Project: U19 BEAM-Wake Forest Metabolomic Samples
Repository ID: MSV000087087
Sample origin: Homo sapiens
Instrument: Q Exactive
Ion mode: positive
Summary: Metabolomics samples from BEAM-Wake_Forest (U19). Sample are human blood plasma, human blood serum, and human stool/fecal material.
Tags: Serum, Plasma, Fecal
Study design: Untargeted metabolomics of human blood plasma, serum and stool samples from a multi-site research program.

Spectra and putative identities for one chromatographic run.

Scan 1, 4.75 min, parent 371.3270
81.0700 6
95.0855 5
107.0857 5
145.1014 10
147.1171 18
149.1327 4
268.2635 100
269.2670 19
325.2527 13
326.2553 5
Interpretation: Assigned ions: 268.2635 C17H34NO+, 147.1171 C11H15+, 145.1014 C11H13+, 107.0857 C8H11+, 95.0855 C7H11+, 81.0700 C6H9+. The ion is C21H43N2O3+.

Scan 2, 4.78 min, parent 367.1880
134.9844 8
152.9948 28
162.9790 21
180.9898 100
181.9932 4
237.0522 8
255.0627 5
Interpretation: Fragment formulas: 255.0627 C8H16O7P+, 237.0522 C8H14O6P+, 180.9898 C4H6O6P+, 162.9790 C4H4O5P+, 152.9948 C3H6O5P+, 134.9844 C3H4O4P+. C16H32O7P+; most likely C16H31O7P as [M+H]+. No structure assigned. Class: Organic phosphonic acids and derivatives.
Possible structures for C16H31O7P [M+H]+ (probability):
  CCCCOC(=O)CC(C(=O)O)P(=O)(OCCCC)OCCCC (in silico), p=0.07
  CCCCOC(=O)CC(C(=O)OCCCC)P(=O)(OCC)OCC (in silico), p=0.05
  not listed, p=0.88

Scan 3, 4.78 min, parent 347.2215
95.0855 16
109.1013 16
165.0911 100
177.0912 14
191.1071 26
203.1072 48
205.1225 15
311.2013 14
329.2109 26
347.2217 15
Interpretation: Peaks explained: 203.1072 C13H15O2+, 165.0911 C10H13O2+. The ion is C21H31O4+.

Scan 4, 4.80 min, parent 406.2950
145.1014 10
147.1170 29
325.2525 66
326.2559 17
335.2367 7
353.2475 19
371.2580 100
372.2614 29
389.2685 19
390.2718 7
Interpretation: Peaks explained: 371.2580 C24H35O3+, 325.2525 C23H33O+. The ion is C24H40NO4+. Class: Steroids and steroid derivatives.

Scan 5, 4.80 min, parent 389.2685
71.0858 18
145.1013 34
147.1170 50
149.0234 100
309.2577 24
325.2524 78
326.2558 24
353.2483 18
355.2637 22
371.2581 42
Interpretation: Peaks explained: 325.2524 C23H33O+, 149.0234 C8H5O3+, 147.1170 C11H15+. The ion is C24H37O4+. Class: Steroids and steroid derivatives.

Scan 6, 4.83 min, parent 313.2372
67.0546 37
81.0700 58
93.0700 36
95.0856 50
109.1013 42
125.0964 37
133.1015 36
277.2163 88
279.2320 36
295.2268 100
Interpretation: Assigned ions: 295.2268 C18H31O3+, 277.2163 C18H29O2+, 95.0856 C7H11+, 81.0700 C6H9+. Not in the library, but it fragments like FA 18:2;O offset by +15.9949 = +O. So [M+H]+ of C18H32O4. Treat the relationship as a lead only.

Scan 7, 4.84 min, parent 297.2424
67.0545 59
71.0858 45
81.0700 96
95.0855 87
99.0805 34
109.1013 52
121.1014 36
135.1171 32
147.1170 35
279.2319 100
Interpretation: Assigned ions: 279.2319 C18H31O2+, 95.0855 C7H11+, 81.0700 C6H9+. The ion is C18H33O3+.

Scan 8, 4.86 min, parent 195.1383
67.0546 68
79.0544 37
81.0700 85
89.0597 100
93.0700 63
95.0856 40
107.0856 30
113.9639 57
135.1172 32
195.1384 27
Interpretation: Assigned ions: 81.0700 C6H9+, 67.0546 C5H7+. The ion is C12H19O2+.

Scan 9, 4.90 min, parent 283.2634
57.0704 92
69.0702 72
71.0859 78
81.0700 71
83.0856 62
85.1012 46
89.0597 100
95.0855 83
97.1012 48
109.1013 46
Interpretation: Main product ions: 95.0855 C7H11+, 83.0856 C6H11+, 81.0700 C6H9+, 71.0859 C5H11+, 69.0702 C5H9+, 57.0704 C4H9+. The ion is C18H35O2+. Class: Fatty Acyls.

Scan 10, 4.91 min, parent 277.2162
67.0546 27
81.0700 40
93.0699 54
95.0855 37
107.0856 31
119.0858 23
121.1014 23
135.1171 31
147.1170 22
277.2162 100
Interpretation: The ion is C18H29O2+.

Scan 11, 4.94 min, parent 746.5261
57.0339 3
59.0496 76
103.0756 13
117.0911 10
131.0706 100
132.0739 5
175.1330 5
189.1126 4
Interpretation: Peaks explained: 131.0706 C6H11O3+, 59.0496 C3H7O+. C36H76NO14+; most likely C36H72O14 as [M+NH4]+. No structure assigned. Class: Organooxygen compounds.
Possible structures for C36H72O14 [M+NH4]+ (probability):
  CC(O)COC(C)COC(C)COC(C)COC(C)COC(C)COC(C)COC(C)COC(C)COC(C)COC(C)COCCC(=O)O, p=0.16
  not listed, p=0.84

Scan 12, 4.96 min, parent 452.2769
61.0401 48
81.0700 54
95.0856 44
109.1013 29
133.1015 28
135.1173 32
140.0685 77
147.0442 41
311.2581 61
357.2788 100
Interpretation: Fragment formulas: 311.2581 C19H35O3+, 81.0700 C6H9+. Lipid: LPE 16:1 (C21H42NO7P, [M+H]+).

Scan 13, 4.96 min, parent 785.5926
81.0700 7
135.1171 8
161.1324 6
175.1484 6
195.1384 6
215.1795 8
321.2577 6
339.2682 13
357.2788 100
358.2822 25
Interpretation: Fragment formulas: 357.2788 C24H37O2+, 339.2682 C24H35O+. The ion is C48H81O8+. Class: Steroids and steroid derivatives.
Possible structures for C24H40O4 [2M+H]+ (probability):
  Deoxycholic acid, CC(CCC(=O)O)C1CCC2C3CCC4CC(O)CCC4(C)C3CC(O)C12C, p=0.30
  ChenoDeoxyCholic acid, CC(CCC(=O)O)C1CCC2C3C(O)CC4CC(O)CCC4(C)C3CCC12C, p=0.13
  Hyodeoxycholic acid, CC(CCC(=O)O)C1CCC2C3CC(O)C4CC(O)CCC4(C)C3CCC12C, p=0.05
  CC(CCC(=O)O)C1CCC2C3CCC4CC(O)CCC4(C)C3C(O)CC12C, p=0.04
  1beta,3alpha-Dihydroxy-5beta-cholan-24-oic Acid, CC(CCC(=O)O)C1CCC2C3CCC4CC(O)CC(O)C4(C)C3CCC12C, p=0.03
  not listed, p=0.45

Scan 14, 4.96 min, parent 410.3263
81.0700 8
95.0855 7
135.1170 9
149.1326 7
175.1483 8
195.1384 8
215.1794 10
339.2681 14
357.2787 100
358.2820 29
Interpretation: Fragment formulas: 357.2787 C24H37O2+, 339.2681 C24H35O+, 215.1794 C16H23+, 135.1170 C10H15+. Putatively Deoxycholic acid (C24H40O4, [M+NH4]+): CC(CCC(=O)O)C1CCC2C3CCC4CC(O)CCC4(C)C3CC(O)C12C Ambiguous: ChenoDeoxyCholic acid (CC(CCC(=O)O)C1CCC2C3C(O)CC4CC(O)CCC4(C)C3CCC12C) fits too. Belongs to Steroids and steroid derivatives.

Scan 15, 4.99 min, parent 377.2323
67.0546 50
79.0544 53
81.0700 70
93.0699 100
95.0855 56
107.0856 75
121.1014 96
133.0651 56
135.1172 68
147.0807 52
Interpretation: Peaks explained: 121.1014 C9H13+, 107.0856 C8H11+, 93.0699 C7H9+. The ion is C22H33O5+.

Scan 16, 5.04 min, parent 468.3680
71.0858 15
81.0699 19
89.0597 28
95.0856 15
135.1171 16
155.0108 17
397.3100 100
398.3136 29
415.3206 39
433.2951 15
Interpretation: Assigned ions: 415.3206 C27H43O3+, 397.3100 C27H41O2+, 135.1171 C10H15+, 95.0856 C7H11+, 81.0699 C6H9+, 71.0858 C5H11+. C27H50NO5+; most likely C27H46O5 as [M+NH4]+. No structure assigned.
Possible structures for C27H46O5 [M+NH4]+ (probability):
  1beta,3alpha,7alpha-trihydroxy-5beta-cholestan-26-oic acid, CC(CCCC(C)C1CCC2C3C(O)CC4CC(O)CC(O)C4(C)C3CCC12C)C(=O)O, p=0.07
  CCC1C(O)C2C(CC(O)C3(C)C(C(C)CC(C)C(=O)O)CCC23)C2(C)CCC(O)CC12, p=0.06
  CCCC1C(O)C2C(CC(O)C3(C)C(C(C)CCC(=O)O)CCC23)C2(C)CCC(O)CC12, p=0.04
  not listed, p=0.83

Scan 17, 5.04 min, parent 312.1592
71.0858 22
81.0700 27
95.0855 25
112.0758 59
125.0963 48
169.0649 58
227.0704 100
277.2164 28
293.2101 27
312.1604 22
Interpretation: Peaks explained: 227.0704 C14H11O3+, 169.0649 C12H9O+, 125.0963 C8H13O+, 112.0758 C6H10NO+. C19H22NO3+; most likely C19H21NO3 as [M+H]+. No structure assigned. Class: Benzodioxoles.
Possible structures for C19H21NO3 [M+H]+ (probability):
  Piperettine, O=C(C=CC=CC=Cc1ccc2c(c1)OCO2)N1CCCCC1, p=0.55
  not listed, p=0.45

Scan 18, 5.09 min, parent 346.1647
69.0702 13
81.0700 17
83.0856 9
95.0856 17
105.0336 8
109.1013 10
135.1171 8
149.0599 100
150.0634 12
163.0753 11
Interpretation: Fragments: 149.0599 C9H9O2+, 81.0700 C6H9+. C19H24NO5+; most likely C19H20O5 as [M+NH4]+. No structure assigned.
Possible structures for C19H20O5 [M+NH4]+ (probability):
  3-(2-benzoyloxyethoxy)propyl benzoate, O=C(OCCCOCCOC(=O)c1ccccc1)c1ccccc1, p=0.07
  2-(2-benzoyloxypropoxy)ethyl benzoate, CC(COCCOC(=O)c1ccccc1)OC(=O)c1ccccc1, p=0.06
  not listed, p=0.87

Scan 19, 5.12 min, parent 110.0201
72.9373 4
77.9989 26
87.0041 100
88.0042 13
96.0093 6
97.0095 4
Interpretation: Unassigned.

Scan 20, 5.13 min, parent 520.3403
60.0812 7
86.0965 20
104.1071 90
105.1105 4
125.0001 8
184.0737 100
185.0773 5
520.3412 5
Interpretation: Fragments: 184.0737 C5H15NO4P+, 104.1071 C5H14NO+, 86.0965 C5H12N+. Level 3: LPC 18:2 | C26H50NO7P | [M+H]+.
